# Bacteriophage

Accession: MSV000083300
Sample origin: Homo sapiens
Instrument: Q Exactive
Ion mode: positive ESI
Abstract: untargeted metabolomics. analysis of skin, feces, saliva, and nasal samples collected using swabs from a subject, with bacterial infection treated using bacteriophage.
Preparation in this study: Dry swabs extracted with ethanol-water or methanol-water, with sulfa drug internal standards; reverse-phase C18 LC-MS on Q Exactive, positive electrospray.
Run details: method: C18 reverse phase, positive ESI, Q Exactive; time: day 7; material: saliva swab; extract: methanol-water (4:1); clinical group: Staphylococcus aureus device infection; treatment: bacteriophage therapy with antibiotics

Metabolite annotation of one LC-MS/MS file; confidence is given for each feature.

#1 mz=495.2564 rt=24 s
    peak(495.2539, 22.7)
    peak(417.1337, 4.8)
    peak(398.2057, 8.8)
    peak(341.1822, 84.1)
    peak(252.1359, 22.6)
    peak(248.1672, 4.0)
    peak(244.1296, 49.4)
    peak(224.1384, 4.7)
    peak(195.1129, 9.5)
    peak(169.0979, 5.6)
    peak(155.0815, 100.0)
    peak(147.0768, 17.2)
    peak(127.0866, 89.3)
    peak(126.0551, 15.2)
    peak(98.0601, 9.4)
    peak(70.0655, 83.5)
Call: Ion C22H35N6O7+, likely [M+H]+ of C22H34N6O7; structure open. Likely class: Polypeptides. Confidence 0.97.
Ranked candidates for C22H34N6O7 [M+H]+: NCC(=O)N1CCCC1C(=O)N1CCCC1C(=O)N1CCCC1C(=O)NC(CCC(N)=O)C(=O)O (in silico): 0.23 | other: 0.77

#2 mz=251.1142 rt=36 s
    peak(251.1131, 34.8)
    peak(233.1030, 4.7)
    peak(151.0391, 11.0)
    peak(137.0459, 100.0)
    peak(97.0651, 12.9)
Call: Fragment formulas: 151.0391 C8H7O3+, 137.0459 C5H5N4O+, 97.0651 C6H9O+. Ion C11H15N4O3+, likely [M+H]+ of C11H14N4O3; structure open. Confidence 0.94.
Ranked candidates for C11H14N4O3 [M+H]+: O=C(O)CCCCCn1cnc2c(=O)[nH]cnc21 (in silico): 0.18 | Aristeromycin M, CC1CC(n2cnc3c(=O)[nH]cnc32)C(O)C1O: 0.06 | other: 0.76

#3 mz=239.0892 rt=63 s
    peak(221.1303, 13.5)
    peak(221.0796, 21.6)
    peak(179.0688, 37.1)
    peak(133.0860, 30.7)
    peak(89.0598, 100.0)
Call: Assigned ions: 221.0796 C10H14NaO4+, 179.0688 C8H12NaO3+, 133.0860 C6H13O3+, 89.0598 C4H9O2+. Ion formula C10H16NaO5+; adduct and structure open. Confidence 0.92.

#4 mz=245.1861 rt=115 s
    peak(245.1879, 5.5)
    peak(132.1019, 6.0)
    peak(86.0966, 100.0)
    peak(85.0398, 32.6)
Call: Ion C12H25N2O3+, likely [M+H]+ of C12H24N2O3; structure open. Likely class: Carboxylic acids and derivatives. Confidence 0.99.
Ranked candidates for C12H24N2O3 [M+H]+: H-Leu-Ile-OH, CCC(C)C(NC(=O)C(N)CC(C)C)C(=O)O: 0.08 | Leucylleucine, CC(C)CC(N)C(=O)NC(CC(C)C)C(=O)O: 0.05 | other: 0.87

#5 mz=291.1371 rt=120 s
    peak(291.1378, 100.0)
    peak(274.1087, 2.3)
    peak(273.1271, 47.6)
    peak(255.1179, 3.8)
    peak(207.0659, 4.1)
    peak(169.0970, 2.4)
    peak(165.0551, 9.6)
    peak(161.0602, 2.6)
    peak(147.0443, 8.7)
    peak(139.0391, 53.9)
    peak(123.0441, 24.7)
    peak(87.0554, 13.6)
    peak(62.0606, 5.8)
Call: Best formula C12H22N2O4S as [M+H]+; not identified further.

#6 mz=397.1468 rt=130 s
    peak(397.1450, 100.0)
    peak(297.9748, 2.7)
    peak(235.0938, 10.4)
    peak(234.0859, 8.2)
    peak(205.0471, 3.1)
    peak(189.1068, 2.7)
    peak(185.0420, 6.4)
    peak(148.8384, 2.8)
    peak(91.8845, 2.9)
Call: Ion C17H26NaO9+, likely [M+Na]+ of C17H26O9; structure open. Likely class: Organooxygen compounds. Confidence 0.93.
Ranked candidates for C17H26O9 [M+Na]+: Dihydrosyringin, COc1cc(CCCO)cc(OC)c1OC1OC(CO)C(O)C(O)C1O: 0.53 | other: 0.47

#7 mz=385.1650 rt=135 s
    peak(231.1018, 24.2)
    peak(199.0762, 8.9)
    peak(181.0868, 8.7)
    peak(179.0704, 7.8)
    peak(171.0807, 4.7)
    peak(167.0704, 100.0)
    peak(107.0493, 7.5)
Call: Ion formula C22H25O6+; adduct and structure open. Confidence 0.99.

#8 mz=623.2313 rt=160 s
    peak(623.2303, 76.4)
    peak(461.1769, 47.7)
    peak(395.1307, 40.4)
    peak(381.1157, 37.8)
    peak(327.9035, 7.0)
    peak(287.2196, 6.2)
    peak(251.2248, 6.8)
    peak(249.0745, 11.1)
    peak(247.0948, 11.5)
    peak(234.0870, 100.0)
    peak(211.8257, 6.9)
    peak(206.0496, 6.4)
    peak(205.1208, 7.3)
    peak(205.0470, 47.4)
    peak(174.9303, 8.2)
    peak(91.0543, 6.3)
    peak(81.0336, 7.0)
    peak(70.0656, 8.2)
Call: Ion C28H40NaO14+, likely [M+Na]+ of C28H40O14; structure open. Confidence 0.95.
Ranked candidates for C28H40O14 [M+Na]+: COc1cc(CCCO)cc(OC)c1OC(CO)C(O)c1cc(OC)c(OC2OC(CO)C(O)C(O)C2O)c(OC)c1 (in silico): 0.16 | other: 0.84

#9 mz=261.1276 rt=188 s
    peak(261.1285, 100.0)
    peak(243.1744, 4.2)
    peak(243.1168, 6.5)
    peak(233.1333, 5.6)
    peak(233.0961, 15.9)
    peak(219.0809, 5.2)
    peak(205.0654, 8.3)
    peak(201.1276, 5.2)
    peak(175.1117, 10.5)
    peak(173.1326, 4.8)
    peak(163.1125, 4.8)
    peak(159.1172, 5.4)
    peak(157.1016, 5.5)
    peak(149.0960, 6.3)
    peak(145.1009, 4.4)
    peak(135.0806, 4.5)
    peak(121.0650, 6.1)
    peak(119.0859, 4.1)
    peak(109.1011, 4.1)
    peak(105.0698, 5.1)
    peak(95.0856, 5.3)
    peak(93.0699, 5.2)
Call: Level 4: C19H17O+.

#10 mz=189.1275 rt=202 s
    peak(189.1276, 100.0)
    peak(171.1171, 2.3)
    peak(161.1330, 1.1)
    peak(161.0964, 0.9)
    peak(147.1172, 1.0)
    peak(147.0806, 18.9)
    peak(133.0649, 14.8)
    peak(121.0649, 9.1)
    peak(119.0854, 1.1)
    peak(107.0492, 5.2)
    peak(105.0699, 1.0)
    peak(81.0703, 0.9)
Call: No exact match. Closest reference: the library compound, Cc1ccc2c(c1)C1(C(C)C)CCC2(C)OO1 ([M+H-H2O]+ 215.1430), shifted by -26.0157 (-C2H2). 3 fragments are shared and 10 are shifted. That gives C13H17O+. The scaffold is a hypothesis.

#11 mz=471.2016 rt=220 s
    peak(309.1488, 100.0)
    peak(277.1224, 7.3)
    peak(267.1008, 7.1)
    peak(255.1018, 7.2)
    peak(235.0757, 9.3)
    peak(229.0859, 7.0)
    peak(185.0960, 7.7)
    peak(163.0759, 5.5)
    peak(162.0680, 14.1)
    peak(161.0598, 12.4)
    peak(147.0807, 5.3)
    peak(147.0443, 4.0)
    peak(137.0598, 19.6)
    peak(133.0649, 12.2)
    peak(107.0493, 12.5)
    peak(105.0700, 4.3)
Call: Ion formula probably C26H31O8+. Confidence 0.75.

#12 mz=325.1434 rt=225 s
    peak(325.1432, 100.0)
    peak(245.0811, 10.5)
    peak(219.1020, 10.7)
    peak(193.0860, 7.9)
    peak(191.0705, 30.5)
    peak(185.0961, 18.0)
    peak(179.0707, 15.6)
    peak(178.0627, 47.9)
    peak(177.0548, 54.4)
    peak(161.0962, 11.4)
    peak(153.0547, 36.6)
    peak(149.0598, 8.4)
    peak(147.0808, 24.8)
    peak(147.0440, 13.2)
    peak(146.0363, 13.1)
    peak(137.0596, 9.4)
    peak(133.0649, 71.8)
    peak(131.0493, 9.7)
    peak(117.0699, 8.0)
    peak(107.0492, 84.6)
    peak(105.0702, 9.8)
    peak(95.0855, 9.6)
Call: Ion formula C20H21O4+; adduct and structure open. Confidence 0.99.

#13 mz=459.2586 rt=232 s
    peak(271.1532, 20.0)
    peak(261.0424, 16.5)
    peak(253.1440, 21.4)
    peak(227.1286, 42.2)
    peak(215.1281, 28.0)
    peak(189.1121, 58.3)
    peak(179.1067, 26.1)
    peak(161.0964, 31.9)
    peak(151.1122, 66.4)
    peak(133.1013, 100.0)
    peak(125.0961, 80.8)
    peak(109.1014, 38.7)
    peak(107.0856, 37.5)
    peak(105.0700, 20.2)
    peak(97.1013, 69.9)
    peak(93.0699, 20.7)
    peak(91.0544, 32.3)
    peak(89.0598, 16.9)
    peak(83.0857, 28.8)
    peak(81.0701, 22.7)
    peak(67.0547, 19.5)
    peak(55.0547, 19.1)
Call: Ion formula probably C23H39O9+. Confidence 0.83.

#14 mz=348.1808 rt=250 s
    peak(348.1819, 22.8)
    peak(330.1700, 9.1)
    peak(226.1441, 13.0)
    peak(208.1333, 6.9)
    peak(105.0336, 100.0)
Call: Fragment formulas: 330.1700 C19H24NO4+, 226.1441 C12H20NO3+, 208.1333 C12H18NO2+, 105.0336 C7H5O+. Ion formula C19H26NO5+; adduct and structure open. Likely class: Benzene and substituted derivatives. Confidence 1.00.

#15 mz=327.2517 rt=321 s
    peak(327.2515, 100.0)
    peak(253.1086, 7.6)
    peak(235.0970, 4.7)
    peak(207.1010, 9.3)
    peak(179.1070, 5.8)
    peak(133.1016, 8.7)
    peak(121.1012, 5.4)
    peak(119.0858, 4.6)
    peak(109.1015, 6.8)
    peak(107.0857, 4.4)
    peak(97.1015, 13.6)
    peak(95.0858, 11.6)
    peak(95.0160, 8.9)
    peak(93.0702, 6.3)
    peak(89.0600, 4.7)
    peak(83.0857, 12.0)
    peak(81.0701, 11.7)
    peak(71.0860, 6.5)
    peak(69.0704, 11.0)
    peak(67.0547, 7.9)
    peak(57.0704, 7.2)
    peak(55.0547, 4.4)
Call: Peaks explained: 133.1016 C10H13+, 97.1015 C7H13+, 95.0858 C7H11+, 83.0857 C6H11+, 81.0701 C6H9+, 69.0704 C5H9+. Ion formula probably C19H35O4+. Confidence 0.74.

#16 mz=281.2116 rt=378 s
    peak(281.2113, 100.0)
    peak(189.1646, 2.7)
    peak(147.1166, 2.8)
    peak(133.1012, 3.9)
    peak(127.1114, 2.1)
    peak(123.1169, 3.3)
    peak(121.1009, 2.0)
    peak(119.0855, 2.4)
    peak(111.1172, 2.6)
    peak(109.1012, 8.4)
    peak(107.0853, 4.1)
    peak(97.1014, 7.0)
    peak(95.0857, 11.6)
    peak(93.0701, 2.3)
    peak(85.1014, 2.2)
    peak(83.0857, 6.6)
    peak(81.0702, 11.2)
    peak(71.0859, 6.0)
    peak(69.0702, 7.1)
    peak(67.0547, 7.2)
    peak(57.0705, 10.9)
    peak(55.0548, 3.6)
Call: Main product ions: 109.1012 C8H13+, 95.0857 C7H11+, 81.0702 C6H9+, 57.0705 C4H9+. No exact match. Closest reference: MG 16:1 ([M+H-H2O]+ 311.2581), shifted by -30.0470 (-C2H6). 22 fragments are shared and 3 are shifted. That gives C17H29O3+. The link is tentative.

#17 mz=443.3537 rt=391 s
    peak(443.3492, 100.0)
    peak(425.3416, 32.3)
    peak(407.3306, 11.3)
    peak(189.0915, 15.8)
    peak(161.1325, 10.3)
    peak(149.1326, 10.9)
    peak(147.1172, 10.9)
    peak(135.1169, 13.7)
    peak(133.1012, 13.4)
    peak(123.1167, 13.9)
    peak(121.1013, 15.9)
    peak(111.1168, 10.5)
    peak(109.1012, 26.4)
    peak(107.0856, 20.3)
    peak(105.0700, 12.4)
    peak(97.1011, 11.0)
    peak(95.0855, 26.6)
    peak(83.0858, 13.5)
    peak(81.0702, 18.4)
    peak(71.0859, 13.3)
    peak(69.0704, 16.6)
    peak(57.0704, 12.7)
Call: Main product ions: 425.3416 C29H45O2+, 109.1012 C8H13+, 107.0856 C8H11+, 95.0855 C7H11+, 81.0702 C6H9+, 69.0704 C5H9+. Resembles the [M+H-H2O]+ spectrum of 22R-hydroxycholesterol (LMST01010086) (CC(C)CCC(O)C(C)C1CCC2C3CC=C4CC(O)CCC4(C)C3CCC12C, m/z 385.3465); the precursor differs by +C2H2O2. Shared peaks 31, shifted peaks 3. Ion formula C29H47O3+. The link is tentative.

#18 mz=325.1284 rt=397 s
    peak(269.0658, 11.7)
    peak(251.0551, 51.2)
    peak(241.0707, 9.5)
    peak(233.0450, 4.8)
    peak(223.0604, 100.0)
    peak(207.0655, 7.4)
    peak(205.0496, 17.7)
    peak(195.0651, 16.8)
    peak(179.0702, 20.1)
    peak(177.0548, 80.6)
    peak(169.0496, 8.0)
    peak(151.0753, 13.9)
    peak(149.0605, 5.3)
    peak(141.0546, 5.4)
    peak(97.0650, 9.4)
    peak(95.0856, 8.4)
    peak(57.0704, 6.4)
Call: Fragments: 251.0551 C12H11O6+, 223.0604 C11H11O5+, 179.0702 C10H11O3+, 177.0548 C10H9O3+. Ion formula C16H21O7+; adduct and structure open. Confidence 1.00.

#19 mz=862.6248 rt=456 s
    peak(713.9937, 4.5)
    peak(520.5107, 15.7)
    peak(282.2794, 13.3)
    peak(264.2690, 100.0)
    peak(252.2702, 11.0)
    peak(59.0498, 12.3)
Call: Assigned ions: 520.5107 C34H66NO2+, 282.2794 C18H36NO+, 264.2690 C18H34N+, 59.0498 C3H7O+. Ion C46H88NO13+, likely [M+H]+ of C46H87NO13; structure open. Confidence 0.98.

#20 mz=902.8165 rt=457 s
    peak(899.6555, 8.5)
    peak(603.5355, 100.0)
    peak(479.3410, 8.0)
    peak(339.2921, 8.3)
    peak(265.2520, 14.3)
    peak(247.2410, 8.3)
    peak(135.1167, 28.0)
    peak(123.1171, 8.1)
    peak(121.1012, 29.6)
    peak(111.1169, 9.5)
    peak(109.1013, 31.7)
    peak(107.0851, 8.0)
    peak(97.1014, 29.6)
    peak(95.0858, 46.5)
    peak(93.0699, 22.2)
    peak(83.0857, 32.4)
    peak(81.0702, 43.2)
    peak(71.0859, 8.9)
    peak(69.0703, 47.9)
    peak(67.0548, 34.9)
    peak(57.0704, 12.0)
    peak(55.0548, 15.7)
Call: triacylglycerol; TG 54:3; C57H104O6; [M+NH4]+.
